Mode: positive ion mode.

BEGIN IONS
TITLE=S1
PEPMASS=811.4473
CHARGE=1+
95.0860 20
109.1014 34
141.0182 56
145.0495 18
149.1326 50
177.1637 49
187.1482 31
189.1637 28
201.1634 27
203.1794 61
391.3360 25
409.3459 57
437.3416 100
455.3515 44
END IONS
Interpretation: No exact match. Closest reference: Cauloside C, CC1(C)CCC2(C(=O)O)CCC3(C)C(=CCC4C5(C)CCC(OC6OCC(O)C(O)C6OC6OC(CO)C(O)C(O)C6O)C(C)(CO)C5CCC43C)C2C1 ([M+H]+ 767.4576), shifted by +43.9898 (+CO2). That gives C42H66O15 ([M+H]+). Most simply a carboxyl group added, position undetermined. Treat the relationship as a lead only. Retention time: 340 s.
Peaks:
  95.0860: C7H11+
  109.1014: C8H13+
  141.0182: C6H5O4+
  145.0495: C6H9O4+
  149.1326: C11H17+
  177.1637: C13H21+
  187.1482: C14H19+
  189.1637: C14H21+
  201.1634: C15H21+
  203.1794: C15H23+
  391.3360: C29H43+
  409.3459: C29H45O+
  437.3416: C30H45O2+
  455.3515: C30H47O3+

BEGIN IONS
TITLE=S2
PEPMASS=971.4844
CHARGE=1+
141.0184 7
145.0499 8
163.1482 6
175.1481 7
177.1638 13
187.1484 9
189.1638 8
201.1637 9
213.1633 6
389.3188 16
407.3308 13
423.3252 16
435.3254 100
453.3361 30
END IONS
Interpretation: Composition C48H75O20+; not identified further. Confidence 0.99. Retention time: 347 s.
Peaks:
  141.0184: C6H5O4+
  145.0499: C6H9O4+
  163.1482: C12H19+
  175.1481: C13H19+
  177.1638: C13H21+
  187.1484: C14H19+
  189.1638: C14H21+
  201.1637: C15H21+
  213.1633: C16H21+
  389.3188: C29H41+
  407.3308: C29H43O+
  423.3252: C29H43O2+
  435.3254: C30H43O2+
  453.3361: C30H45O3+

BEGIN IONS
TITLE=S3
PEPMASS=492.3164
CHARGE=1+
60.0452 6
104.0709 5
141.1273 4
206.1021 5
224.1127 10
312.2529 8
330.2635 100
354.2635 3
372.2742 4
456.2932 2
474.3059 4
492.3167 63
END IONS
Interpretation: Ion formula probably C24H46NO9+. Likely class: Fatty Acyls. Confidence 0.68. Retention time: 344 s.
Peaks:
  60.0452: C2H6NO+
  104.0709: C4H10NO2+
  141.1273: C9H17O+
  206.1021: C8H16NO5+
  224.1127: C8H18NO6+
  312.2529: C18H34NO3+
  330.2635: C18H36NO4+
  474.3059: C24H44NO8+ (loss of H2O)
  492.3167: C24H46NO9+ (precursor)

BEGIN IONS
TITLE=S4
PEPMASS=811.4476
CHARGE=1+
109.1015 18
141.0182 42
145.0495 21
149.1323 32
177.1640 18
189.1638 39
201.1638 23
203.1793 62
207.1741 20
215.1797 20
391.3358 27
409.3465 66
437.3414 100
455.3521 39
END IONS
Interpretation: Level 3: related to the [M+H]+ ion of Cauloside C, CC1(C)CCC2(C(=O)O)CCC3(C)C(=CCC4C5(C)CCC(OC6OCC(O)C(O)C6OC6OC(CO)C(O)C(O)C6O)C(C)(CO)C5CCC43C)C2C1, with +CO2 (+43.9898 Da). Formula C42H66O15, [M+H]+. Reads as a carboxyl group added. The scaffold is a hypothesis. Retention time: 335 s.
Peaks:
  109.1015: C8H13+
  141.0182: C6H5O4+
  145.0495: C6H9O4+
  149.1323: C11H17+
  177.1640: C13H21+
  189.1638: C14H21+
  201.1638: C15H21+
  203.1793: C15H23+
  207.1741: C14H23O+
  215.1797: C16H23+
  391.3358: C29H43+
  409.3465: C29H45O+
  437.3414: C30H45O2+
  455.3521: C30H47O3+

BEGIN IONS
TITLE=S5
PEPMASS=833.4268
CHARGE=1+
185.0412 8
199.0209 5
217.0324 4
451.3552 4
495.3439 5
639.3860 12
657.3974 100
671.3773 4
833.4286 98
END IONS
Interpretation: [M+Na]+ of C42H66O15: Ilexoside xlviii, CC1(C)CCC2(C(=O)OC3OC(CO)C(O)C(O)C3O)CCC3(C)C(=CCC4C5(C)CCC(OC6OC(C(=O)O)C(O)C(O)C6O)C(C)(CO)C5CCC43C)C2C1, or an isomer much like it. Confidence 1.00. Retention time: 349 s.
Possible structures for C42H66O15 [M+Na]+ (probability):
  Ilexoside xlviii, CC1(C)CCC2(C(=O)OC3OC(CO)C(O)C(O)C3O)CCC3(C)C(=CCC4C5(C)CCC(OC6OC(C(=O)O)C(O)C(O)C6O)C(C)(CO)C5CCC43C)C2C1 (0.11)
  Cynarasaponin C, CC1CCC2(C(=O)OC3OC(CO)C(O)C(O)C3O)CCC3(C)C(=CCC4C5(C)CCC(OC6OC(C(=O)O)C(O)C(O)C6O)C(C)(CO)C5CCC43C)C2C1C (0.04)
  not listed (0.85)
Peaks:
  185.0412: C6H10NaO5+
  199.0209: C6H8NaO6+
  495.3439: C30H48NaO4+
  639.3860: C36H56NaO8+
  657.3974: C36H58NaO9+
  833.4286: C42H66NaO15+ (precursor)

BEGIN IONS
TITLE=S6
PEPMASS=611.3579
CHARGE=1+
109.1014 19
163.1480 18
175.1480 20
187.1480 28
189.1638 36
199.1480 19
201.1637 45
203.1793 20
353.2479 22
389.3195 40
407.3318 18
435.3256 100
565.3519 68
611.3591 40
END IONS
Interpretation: Composition C36H51O8+; not identified further. Confidence 0.95. Retention time: 341 s.
Peaks:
  109.1014: C8H13+
  163.1480: C12H19+
  175.1480: C13H19+
  187.1480: C14H19+
  189.1638: C14H21+
  199.1480: C15H19+
  201.1637: C15H21+
  203.1793: C15H23+
  353.2479: C24H33O2+
  389.3195: C29H41+
  407.3318: C29H43O+
  435.3256: C30H43O2+
  565.3519: C35H49O6+ (loss of CH2O2)
  611.3591: C36H51O8+ (precursor)

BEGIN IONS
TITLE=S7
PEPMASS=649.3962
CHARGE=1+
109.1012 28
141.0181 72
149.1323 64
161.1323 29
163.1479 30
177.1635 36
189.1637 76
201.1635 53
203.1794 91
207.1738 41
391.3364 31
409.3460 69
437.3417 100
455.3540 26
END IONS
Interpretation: [M+H]+ of C36H56O10: CC1(C)CCC2(C(=O)O)CCC3(C)C(=CCC4C5(C)CCC(OC6OC(C(=O)O)C(O)C(O)C6O)C(C)(CO)C5CCC43C)C2C1, or an isomer much like it. Likely class: Prenol lipids. Confidence 0.92. Retention time: 347 s.
Possible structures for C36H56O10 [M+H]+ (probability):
  CC1(C)CCC2(C(=O)O)CCC3(C)C(=CCC4C5(C)CCC(OC6OC(C(=O)O)C(O)C(O)C6O)C(C)(CO)C5CCC43C)C2C1 (0.48)
  not listed (0.52)
Peaks:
  109.1012: C8H13+
  141.0181: C6H5O4+
  149.1323: C11H17+
  161.1323: C12H17+
  163.1479: C12H19+
  177.1635: C13H21+
  189.1637: C14H21+
  201.1635: C15H21+
  203.1794: C15H23+
  207.1738: C14H23O+
  391.3364: C29H43+
  409.3460: C29H45O+
  437.3417: C30H45O2+
  455.3540: C30H47O3+

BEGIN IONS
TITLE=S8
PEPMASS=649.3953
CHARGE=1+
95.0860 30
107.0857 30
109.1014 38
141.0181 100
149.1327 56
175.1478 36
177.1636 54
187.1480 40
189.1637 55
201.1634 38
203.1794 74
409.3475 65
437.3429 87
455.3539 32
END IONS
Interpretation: [M+H]+ of C36H56O10: CC1(C)CCC2(C(=O)O)CCC3(C)C(=CCC4C5(C)CCC(OC6OC(C(=O)O)C(O)C(O)C6O)C(C)(CO)C5CCC43C)C2C1, or an isomer much like it. Likely class: Prenol lipids. Confidence 0.90. Retention time: 340 s.
Possible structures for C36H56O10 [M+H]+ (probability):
  CC1(C)CCC2(C(=O)O)CCC3(C)C(=CCC4C5(C)CCC(OC6OC(C(=O)O)C(O)C(O)C6O)C(C)(CO)C5CCC43C)C2C1 (0.47)
  not listed (0.53)
Peaks:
  95.0860: C7H11+
  107.0857: C8H11+
  109.1014: C8H13+
  141.0181: C6H5O4+
  149.1327: C11H17+
  175.1478: C13H19+
  177.1636: C13H21+
  187.1480: C14H19+
  189.1637: C14H21+
  201.1634: C15H21+
  203.1794: C15H23+
  409.3475: C29H45O+
  437.3429: C30H45O2+
  455.3539: C30H47O3+

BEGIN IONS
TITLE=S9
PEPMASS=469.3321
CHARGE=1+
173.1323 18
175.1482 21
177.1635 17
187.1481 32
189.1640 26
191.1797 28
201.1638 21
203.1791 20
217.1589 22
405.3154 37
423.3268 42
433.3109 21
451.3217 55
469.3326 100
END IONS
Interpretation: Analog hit: Asiatic Acid | CC1CCC2(C(=O)O)CCC3(C)C(=CCC4C5(C)CC(O)C(O)C(C)(CO)C5CCC43C)C2C1C | [M+H-H2O]+ | delta -2.0157 | -H2. That gives C30H45O4+. Treat the relationship as a lead only. Retention time: 333 s.
Peaks:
  173.1323: C13H17+
  175.1482: C13H19+
  177.1635: C13H21+
  187.1481: C14H19+
  189.1640: C14H21+
  191.1797: C14H23+
  201.1638: C15H21+
  203.1791: C15H23+
  217.1589: C15H21O+
  405.3154: C29H41O+ (loss of CH2O2 + H2O)
  423.3268: C29H43O2+ (loss of CH2O2)
  433.3109: C30H41O2+ (loss of 2 H2O)
  451.3217: C30H43O3+ (loss of H2O)
  469.3326: C30H45O4+ (precursor)

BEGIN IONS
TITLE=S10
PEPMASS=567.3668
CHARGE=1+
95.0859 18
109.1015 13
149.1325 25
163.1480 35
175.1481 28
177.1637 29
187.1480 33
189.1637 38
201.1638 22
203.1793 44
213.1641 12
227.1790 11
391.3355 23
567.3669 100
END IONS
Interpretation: Composition C35H51O6+; not identified further. Confidence 0.97. Retention time: 349 s.
Peaks:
  95.0859: C7H11+
  109.1015: C8H13+
  149.1325: C11H17+
  163.1480: C12H19+
  175.1481: C13H19+
  177.1637: C13H21+
  187.1480: C14H19+
  189.1637: C14H21+
  201.1638: C15H21+
  203.1793: C15H23+
  213.1641: C16H21+
  227.1790: C17H23+
  391.3355: C29H43+
  567.3669: C35H51O6+ (precursor)

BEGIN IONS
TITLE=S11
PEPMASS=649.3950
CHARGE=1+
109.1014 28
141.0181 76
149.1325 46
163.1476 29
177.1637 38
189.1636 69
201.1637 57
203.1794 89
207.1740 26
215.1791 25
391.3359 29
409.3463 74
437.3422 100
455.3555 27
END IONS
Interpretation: [M+H]+ of C36H56O10: CC1(C)CCC2(C(=O)O)CCC3(C)C(=CCC4C5(C)CCC(OC6OC(C(=O)O)C(O)C(O)C6O)C(C)(CO)C5CCC43C)C2C1, or an isomer much like it. Likely class: Prenol lipids. Confidence 0.92. Retention time: 334 s.
Possible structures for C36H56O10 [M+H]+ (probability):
  CC1(C)CCC2(C(=O)O)CCC3(C)C(=CCC4C5(C)CCC(OC6OC(C(=O)O)C(O)C(O)C6O)C(C)(CO)C5CCC43C)C2C1 (0.48)
  not listed (0.52)
Peaks:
  109.1014: C8H13+
  141.0181: C6H5O4+
  149.1325: C11H17+
  163.1476: C12H19+
  177.1637: C13H21+
  189.1636: C14H21+
  201.1637: C15H21+
  203.1794: C15H23+
  207.1740: C14H23O+
  215.1791: C16H23+
  391.3359: C29H43+
  409.3463: C29H45O+
  437.3422: C30H45O2+

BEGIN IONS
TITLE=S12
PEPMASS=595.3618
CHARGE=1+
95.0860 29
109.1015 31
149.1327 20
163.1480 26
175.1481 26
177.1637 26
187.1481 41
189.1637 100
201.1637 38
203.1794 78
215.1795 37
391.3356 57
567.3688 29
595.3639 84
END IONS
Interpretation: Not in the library, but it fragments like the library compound (CC(=O)OCC1(C)C(OC(C)=O)CCC2(C)CC3CCC4=C(CC(=O)C5C4(C)CCC(OC(C)=O)C5(C)C)CC3(C)CC21) offset by -4.0313 = -H4. Ion C36H51O7+, neutral C36H50O7. The link is tentative. Retention time: 349 s.
Peaks:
  95.0860: C7H11+
  109.1015: C8H13+
  149.1327: C11H17+
  163.1480: C12H19+
  175.1481: C13H19+
  177.1637: C13H21+
  187.1481: C14H19+
  189.1637: C14H21+
  201.1637: C15H21+
  203.1794: C15H23+
  215.1795: C16H23+
  595.3639: C36H51O7+ (precursor)

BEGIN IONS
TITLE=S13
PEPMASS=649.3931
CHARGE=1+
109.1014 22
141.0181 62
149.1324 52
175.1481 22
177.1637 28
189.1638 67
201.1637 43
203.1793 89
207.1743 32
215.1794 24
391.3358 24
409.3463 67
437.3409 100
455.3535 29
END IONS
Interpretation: [M+H]+ of C36H56O10: CC1(C)CCC2(C(=O)O)CCC3(C)C(=CCC4C5(C)CCC(OC6OC(C(=O)O)C(O)C(O)C6O)C(C)(CO)C5CCC43C)C2C1, or an isomer much like it. Confidence 0.92. Retention time: 349 s.
Possible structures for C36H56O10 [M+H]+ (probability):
  CC1(C)CCC2(C(=O)O)CCC3(C)C(=CCC4C5(C)CCC(OC6OC(C(=O)O)C(O)C(O)C6O)C(C)(CO)C5CCC43C)C2C1 (0.48)
  not listed (0.52)
Peaks:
  109.1014: C8H13+
  141.0181: C6H5O4+
  149.1324: C11H17+
  175.1481: C13H19+
  177.1637: C13H21+
  189.1638: C14H21+
  201.1637: C15H21+
  203.1793: C15H23+
  207.1743: C14H23O+
  215.1794: C16H23+
  391.3358: C29H43+
  409.3463: C29H45O+
  437.3409: C30H45O2+
  455.3535: C30H47O3+

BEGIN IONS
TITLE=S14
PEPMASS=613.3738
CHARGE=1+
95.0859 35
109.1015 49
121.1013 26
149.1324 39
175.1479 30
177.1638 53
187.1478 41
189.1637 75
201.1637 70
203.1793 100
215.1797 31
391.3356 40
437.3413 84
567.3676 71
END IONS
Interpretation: Composition C36H53O8+; not identified further. Confidence 0.99. Retention time: 339 s.
Peaks:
  95.0859: C7H11+
  109.1015: C8H13+
  121.1013: C9H13+
  149.1324: C11H17+
  175.1479: C13H19+
  177.1638: C13H21+
  187.1478: C14H19+
  189.1637: C14H21+
  201.1637: C15H21+
  203.1793: C15H23+
  215.1797: C16H23+
  391.3356: C29H43+
  437.3413: C30H45O2+
  567.3676: C35H51O6+ (loss of CH2O2)

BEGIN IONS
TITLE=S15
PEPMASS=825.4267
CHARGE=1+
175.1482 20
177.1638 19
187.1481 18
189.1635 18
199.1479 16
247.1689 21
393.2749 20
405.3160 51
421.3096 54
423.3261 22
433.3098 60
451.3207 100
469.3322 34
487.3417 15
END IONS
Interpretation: C42H65O16+; most likely C42H64O16 as [M+H]+. No structure assigned. Confidence 0.82. Retention time: 334 s.
Peaks:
  175.1482: C13H19+
  177.1638: C13H21+
  187.1481: C14H19+
  189.1635: C14H21+
  199.1479: C15H19+
  247.1689: C16H23O2+
  405.3160: C29H41O+
  421.3096: C29H41O2+
  423.3261: C29H43O2+
  433.3098: C30H41O2+
  451.3207: C30H43O3+
  469.3322: C30H45O4+
  487.3417: C30H47O5+

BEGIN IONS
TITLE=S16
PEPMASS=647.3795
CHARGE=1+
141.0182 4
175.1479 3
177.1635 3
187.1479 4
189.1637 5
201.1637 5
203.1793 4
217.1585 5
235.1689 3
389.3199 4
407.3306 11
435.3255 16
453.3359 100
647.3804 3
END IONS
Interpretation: Composition C36H55O10+; not identified further. Confidence 0.99. Retention time: 341 s.
Peaks:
  189.1637: C14H21+
  201.1637: C15H21+
  203.1793: C15H23+
  217.1585: C15H21O+
  389.3199: C29H41+
  407.3306: C29H43O+
  435.3255: C30H43O2+
  453.3359: C30H45O3+
  647.3804: C36H55O10+ (precursor)

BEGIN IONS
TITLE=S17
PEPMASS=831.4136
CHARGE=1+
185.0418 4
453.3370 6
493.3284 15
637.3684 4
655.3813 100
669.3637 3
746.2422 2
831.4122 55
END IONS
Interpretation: C42H64NaO15+; most likely C42H64O15 as [M+Na]+. No structure assigned. Confidence 0.96. Retention time: 341 s.
Peaks:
  185.0418: C6H10NaO5+
  453.3370: C30H45O3+
  493.3284: C30H46NaO4+
  655.3813: C36H56NaO9+
  831.4122: C42H64NaO15+ (precursor)

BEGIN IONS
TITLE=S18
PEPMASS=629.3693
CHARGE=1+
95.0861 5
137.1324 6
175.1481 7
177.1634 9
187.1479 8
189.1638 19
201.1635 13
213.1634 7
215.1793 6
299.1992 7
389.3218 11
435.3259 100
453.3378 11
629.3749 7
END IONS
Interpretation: Ion formula probably C36H53O9+. Confidence 0.63. Retention time: 338 s.
Peaks:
  95.0861: C7H11+
  137.1324: C10H17+
  175.1481: C13H19+
  177.1634: C13H21+
  187.1479: C14H19+
  189.1638: C14H21+
  201.1635: C15H21+
  213.1634: C16H21+
  215.1793: C16H23+
  389.3218: C29H41+
  435.3259: C30H43O2+
  453.3378: C30H45O3+
  629.3749: C36H53O9+ (precursor)

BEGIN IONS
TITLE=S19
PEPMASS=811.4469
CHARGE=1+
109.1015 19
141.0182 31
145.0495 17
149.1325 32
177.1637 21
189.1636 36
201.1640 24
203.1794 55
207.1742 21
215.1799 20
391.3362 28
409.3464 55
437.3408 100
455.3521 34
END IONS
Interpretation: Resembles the [M+H]+ spectrum of Cauloside C (CC1(C)CCC2(C(=O)O)CCC3(C)C(=CCC4C5(C)CCC(OC6OCC(O)C(O)C6OC6OC(CO)C(O)C(O)C6O)C(C)(CO)C5CCC43C)C2C1, m/z 767.4576); the precursor differs by +CO2. Likely C42H66O15, observed as [M+H]+. Suggests a carboxyl group added. Retention time: 347 s.
Peaks:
  109.1015: C8H13+
  141.0182: C6H5O4+
  145.0495: C6H9O4+
  149.1325: C11H17+
  177.1637: C13H21+
  189.1636: C14H21+
  201.1640: C15H21+
  203.1794: C15H23+
  207.1742: C14H23O+
  215.1799: C16H23+
  391.3362: C29H43+
  409.3464: C29H45O+
  437.3408: C30H45O2+
  455.3521: C30H47O3+

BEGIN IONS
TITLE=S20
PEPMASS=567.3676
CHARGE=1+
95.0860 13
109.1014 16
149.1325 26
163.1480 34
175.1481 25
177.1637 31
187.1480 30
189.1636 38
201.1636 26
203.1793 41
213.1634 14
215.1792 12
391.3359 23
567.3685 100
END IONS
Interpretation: Composition C35H51O6+; not identified further. Confidence 0.97. Retention time: 347 s.
Peaks:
  95.0860: C7H11+
  109.1014: C8H13+
  149.1325: C11H17+
  163.1480: C12H19+
  175.1481: C13H19+
  177.1637: C13H21+
  187.1480: C14H19+
  189.1636: C14H21+
  201.1636: C15H21+
  203.1793: C15H23+
  213.1634: C16H21+
  215.1792: C16H23+
  391.3359: C29H43+
  567.3685: C35H51O6+ (precursor)

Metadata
Organism: Sesbania emerus
Mass spectrometer: Orbitrap Fusion
Setting: botanical garden, adult live plants
Dataset: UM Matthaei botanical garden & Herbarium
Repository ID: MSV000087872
